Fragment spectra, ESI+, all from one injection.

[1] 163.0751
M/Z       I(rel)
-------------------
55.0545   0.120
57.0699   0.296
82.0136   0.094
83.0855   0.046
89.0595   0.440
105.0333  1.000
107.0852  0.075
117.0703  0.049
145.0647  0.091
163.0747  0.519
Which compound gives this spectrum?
The ion is C10H11O2+. RT 659 s.
Peak assignments: 55.0545: C4H7+; 105.0333: C7H5O+ loss of C3H6O; 107.0852: C8H11+ loss of C2O2; 117.0703: C9H9+ loss of CH2O2; 145.0647: C10H9O+ loss of H2O; 163.0747: C10H11O2+ precursor

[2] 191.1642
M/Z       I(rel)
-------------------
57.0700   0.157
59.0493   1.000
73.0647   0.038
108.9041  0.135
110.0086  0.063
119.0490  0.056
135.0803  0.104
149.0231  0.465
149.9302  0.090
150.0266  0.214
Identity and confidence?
Ion C10H23O3+, likely [M+H]+ of C10H22O3; structure open. Class: Organooxygen compounds. RT 641 s.
Peak assignments: 57.0700: C4H9+; 59.0493: C3H7O+
Chance of each structure for C10H22O3 [M+H]+: 1-(1-butoxypropan-2-yloxy)propan-2-ol, CCCCOCC(C)OCC(C)O: 0.17; 3-(3-butoxypropoxy)propan-1-ol, CCCCOCCCOCCCO (in silico): 0.03; none of these: 0.80

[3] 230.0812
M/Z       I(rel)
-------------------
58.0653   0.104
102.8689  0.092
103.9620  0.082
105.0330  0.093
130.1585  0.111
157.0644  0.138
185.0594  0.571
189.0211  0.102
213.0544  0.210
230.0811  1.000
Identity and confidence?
The ion is C13H12NO3+. RT 649 s.
Peak assignments: 105.0330: C7H5O+; 157.0644: C11H9O+ loss of C2H3NO2; 185.0594: C12H9O2+ loss of CH3NO; 213.0544: C13H9O3+ loss of NH3; 230.0811: C13H12NO3+ precursor

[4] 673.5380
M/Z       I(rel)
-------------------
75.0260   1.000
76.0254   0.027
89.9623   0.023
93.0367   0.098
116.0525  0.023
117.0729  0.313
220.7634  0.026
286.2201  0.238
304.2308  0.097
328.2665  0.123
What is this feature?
No confident match or formula. RT 655 s.

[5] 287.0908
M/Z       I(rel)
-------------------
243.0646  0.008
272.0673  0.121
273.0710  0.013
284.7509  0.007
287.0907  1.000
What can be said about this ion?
Ion C16H15O5+, likely [M+H]+ of C16H14O5; structure open. RT 652 s.
Peak assignments: 243.0646: C14H11O4+ loss of C2H4O; 272.0673: C15H12O5+•; 287.0907: C16H15O5+ precursor
Chance of each structure for C16H14O5 [M+H]+: Heminigerone, COc1cc(OC)c2c(O)c3c(=O)cc(C)oc3cc2c1: 0.10; Flavasperone, COc1cc(OC)c2c(c1)cc(O)c1c(=O)cc(C)oc12: 0.05; none of these: 0.85

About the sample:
Listed for the study as a whole: Aspergillaceae sp., Meruliaceae sp.
Mass spectrometer: Q Exactive Plus
Preparation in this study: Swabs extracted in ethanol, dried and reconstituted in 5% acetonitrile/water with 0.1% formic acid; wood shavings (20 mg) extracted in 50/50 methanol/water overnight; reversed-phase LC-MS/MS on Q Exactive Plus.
Method: reverse phase LC-MS/MS, Q Exactive Plus
Extract: ethanol swab extract
Material: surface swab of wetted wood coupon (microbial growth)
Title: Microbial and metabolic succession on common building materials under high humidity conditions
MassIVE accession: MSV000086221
